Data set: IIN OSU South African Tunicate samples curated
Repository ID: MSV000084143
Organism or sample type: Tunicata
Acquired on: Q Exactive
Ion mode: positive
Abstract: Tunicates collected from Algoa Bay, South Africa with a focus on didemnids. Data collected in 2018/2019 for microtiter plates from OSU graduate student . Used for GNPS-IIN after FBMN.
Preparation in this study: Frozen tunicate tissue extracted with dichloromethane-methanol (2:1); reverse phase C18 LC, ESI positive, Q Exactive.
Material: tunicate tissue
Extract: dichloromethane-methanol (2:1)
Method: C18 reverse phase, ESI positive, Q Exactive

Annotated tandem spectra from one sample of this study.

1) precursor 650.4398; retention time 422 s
{"peaks": [[633.4146, 161, "C33H62O9P+ loss of NH3"], [521.2874, 979, "C25H46O9P+"], [395.1468, 999, "C16H28O9P+"], [301.1041, 55, "C10H22O8P+"], [291.2329, 154, "C19H31O2+"], [257.0780, 103, "C8H18O7P+"], [247.2058, 246, "C17H27O+"], [213.0524, 135, "C6H14O6P+"], [209.1172, 232, "C12H17O3+"], [169.0260, 437, "C4H10O5P+"], [165.0913, 353, "C10H13O2+"], [147.0808, 84, "C10H11O+"], [133.0862, 91], [124.9999, 833, "C2H6O4P+"], [121.0648, 938, "C8H9O+"], [93.0698, 107, "C7H9+"], [89.0597, 176], [85.1013, 129, "C6H13+"]]}
Call: Ion formula C33H65NO9P+; adduct and structure open.

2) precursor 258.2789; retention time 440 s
{"peaks": [[258.2790, 999, "C16H36NO+ (precursor)"], [97.9421, 22], [94.0262, 17], [87.9769, 32], [85.1012, 174, "C6H13+"], [80.9480, 105]]}
Call: Ion formula C16H36NO+; adduct and structure open.

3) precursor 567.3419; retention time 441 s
{"peaks": [[567.3420, 848, "C29H53NaO7P+ (precursor)"], [455.2165, 999, "C21H37NaO7P+"], [437.2067, 35], [375.2505, 805, "C21H36NaO4+"], [241.2780, 39], [226.9515, 49], [198.9399, 23], [158.9649, 40], [154.9591, 31], [154.1068, 25], [150.9966, 27], [146.9814, 56, "C2H5NaO4P+"], [122.0691, 30], [90.9766, 29], [89.0596, 34]]}
Call: Likely formula C29H53O7P ([M+Na]+, ion C29H53NaO7P+). This ion alone may not settle the call.

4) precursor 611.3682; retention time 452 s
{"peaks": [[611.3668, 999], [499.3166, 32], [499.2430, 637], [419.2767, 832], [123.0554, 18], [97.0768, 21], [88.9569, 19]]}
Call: Not annotated.

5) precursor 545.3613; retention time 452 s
{"peaks": [[433.2349, 86, "C21H38O7P+"], [433.1726, 172], [331.2241, 51], [307.0940, 941, "C12H20O7P+"], [281.0891, 28], [247.2067, 45, "C17H27O+"], [209.1171, 214, "C12H17O3+"], [169.0255, 61, "C4H10O5P+"], [165.0909, 299, "C10H13O2+"], [156.9636, 76], [147.0804, 62, "C10H11O+"], [124.9997, 137, "C2H6O4P+"], [124.9375, 296], [121.0647, 999, "C8H9O+"], [119.0490, 32], [93.0698, 94, "C7H9+"], [91.0542, 34], [85.1012, 76, "C6H13+"]]}
Call: Likely formula C29H53O7P ([M+H]+, ion C29H54O7P+).

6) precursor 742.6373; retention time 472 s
{"peaks": [[707.5996, 421, "C47H79O4+ loss of H2O + NH3"], [607.5670, 138, "C39H75O4+"], [441.3384, 999], [440.3418, 63], [385.3126, 54], [341.3049, 226, "C21H41O3+"], [175.0768, 110], [157.0666, 573], [156.0704, 54], [111.1168, 40, "C8H15+"], [109.1012, 87, "C8H13+"], [101.0405, 606], [100.0440, 71], [97.1011, 67, "C7H13+"], [95.0855, 144, "C7H11+"], [85.1012, 76, "C6H13+"], [83.0856, 75, "C6H11+"], [81.0700, 106, "C6H9+"]]}
Call: Lipid: DG 18:0_26:6 (C47H80O5, [M+NH4]+).

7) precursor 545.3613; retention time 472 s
{"peaks": [[433.2371, 112], [307.0941, 919, "C12H20O7P+"], [291.2310, 29], [247.2059, 73, "C17H27O+"], [209.1170, 250, "C12H17O3+"], [169.0260, 63, "C4H10O5P+"], [165.0911, 312, "C10H13O2+"], [149.0962, 50, "C10H13O+"], [147.0804, 72, "C10H11O+"], [135.0804, 40, "C9H11O+"], [124.9995, 156, "C2H6O4P+"], [124.9370, 36], [121.0648, 999, "C8H9O+"], [119.0851, 30], [119.0493, 45, "C8H7O+"], [93.0703, 92, "C7H9+"], [91.0544, 36], [85.1012, 50, "C6H13+"]]}
Call: Likely formula C29H53O7P ([M+H]+, ion C29H54O7P+).

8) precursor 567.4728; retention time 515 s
{"peaks": [[567.4742, 54, "C33H63N2O5+ (precursor)"], [549.4616, 55, "C33H61N2O4+ loss of H2O"], [521.4653, 27], [455.3857, 30], [437.3737, 188, "C26H49N2O3+"], [436.3779, 44, "C27H50NO3+"], [421.4536, 15], [418.3672, 73, "C27H48NO2+"], [391.3661, 72], [376.3581, 18], [324.2897, 999, "C20H38NO2+"], [312.2969, 20], [215.1234, 13], [132.1018, 90, "C6H14NO2+"], [87.0187, 12], [86.0965, 207, "C5H12N+"]]}
Call: Tentative composition C33H63N2O5+.

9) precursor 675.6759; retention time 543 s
{"peaks": [[338.3417, 999, "C22H44NO+"], [321.3151, 280, "C22H41O+"], [303.3046, 186, "C22H39+"], [149.1325, 88, "C11H17+"], [135.1167, 136, "C10H15+"], [123.1167, 63, "C9H15+"], [121.1011, 102, "C9H13+"], [114.0913, 78, "C6H12NO+"], [111.1168, 130, "C8H15+"], [111.0804, 56, "C7H11O+"], [109.1011, 103, "C8H13+"], [107.0856, 62, "C8H11+"], [100.0756, 74, "C5H10NO+"], [97.1012, 225, "C7H13+"], [95.0855, 148, "C7H11+"], [85.1012, 60, "C6H13+"], [83.0856, 216, "C6H11+"], [81.0700, 132, "C6H9+"]]}
Call: Ion formula C44H87N2O2+; adduct and structure open. Likely class: Fatty Acyls.

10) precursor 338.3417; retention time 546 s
{"peaks": [[338.3418, 999, "C22H44NO+ (precursor)"], [321.3150, 371, "C22H41O+ loss of NH3"], [303.3045, 288, "C22H39+ loss of H2O + NH3"], [149.1325, 184, "C11H17+"], [135.1168, 220, "C10H15+"], [121.1012, 178, "C9H13+"], [114.0913, 169, "C6H12NO+"], [111.1168, 240, "C8H15+"], [111.0803, 132, "C7H11O+"], [109.1012, 188, "C8H13+"], [107.0855, 123, "C8H11+"], [100.0757, 135, "C5H10NO+"], [97.1012, 457, "C7H13+"], [97.0648, 126, "C6H9O+"], [95.0855, 296, "C7H11+"], [85.1013, 117, "C6H13+"], [83.0856, 436, "C6H11+"], [81.0700, 251, "C6H9+"]]}
Call: Ion formula C22H44NO+; adduct and structure open. Likely class: Fatty Acyls. May be an in-source fragment.

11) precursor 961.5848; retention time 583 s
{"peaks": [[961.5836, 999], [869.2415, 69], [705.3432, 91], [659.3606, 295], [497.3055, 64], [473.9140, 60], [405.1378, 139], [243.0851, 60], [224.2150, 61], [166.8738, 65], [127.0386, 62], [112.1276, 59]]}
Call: No annotation.

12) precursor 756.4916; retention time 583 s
{"peaks": [[511.2571, 79, "C23H43O10S+"], [495.4406, 580, "C31H59O4+"], [437.2216, 59, "C20H37O8S+"], [313.2731, 342, "C19H37O3+"], [285.2422, 999, "C17H33O3+"], [257.2105, 320, "C15H29O3+"], [211.2058, 99, "C14H27O+"], [191.0005, 118, "C6H7O5S+"], [127.0382, 62, "C6H7O3+"], [123.1165, 84, "C9H15+"], [111.1166, 57, "C8H15+"], [109.1013, 147, "C8H13+"], [109.0283, 50, "C6H5O2+"], [97.1012, 51, "C7H13+"], [95.0854, 200, "C7H11+"], [85.1013, 159, "C6H13+"], [83.0857, 86, "C6H11+"], [81.0699, 95, "C6H9+"]]}
Call: Fragments are those of a sulfoquinovosyldiacylglycerol. Mass fits SQDG 14:0_14:0, C37H70O12S, as [M+NH4]+. Branching and the place of the chain on the backbone are not determined.

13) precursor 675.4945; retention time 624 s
{"peaks": [[675.4930, 999, "C37H68N2NaO7+ (precursor)"], [657.4832, 51, "C37H66N2NaO6+ loss of H2O"], [588.4608, 114], [580.3625, 23], [562.3881, 29], [435.2850, 123, "C24H39N2O5+"], [354.7895, 23], [348.2489, 51], [298.9341, 25], [228.1700, 21], [128.0317, 51, "C3H7NNaO3+"], [115.9146, 21], [110.0213, 23, "C3H5NNaO2+"]]}
Call: Likely formula C37H68N2O7 ([M+Na]+, ion C37H68N2NaO7+). Likely class: Carboxylic acids and derivatives.
Possible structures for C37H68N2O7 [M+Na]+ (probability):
- CC(C)CCCCCCCC=CCCC(=O)OC(CCCCCCCCCCCC(C)C)CC(=O)NCC(=O)NC(CO)C(=O)O 0.48
- CCCCCC=CCCCCCCCC(=O)OC(CCCCCCCC)CCCCCCCC(=O)NCC(=O)NC(CO)C(=O)O 0.12
- not listed 0.40
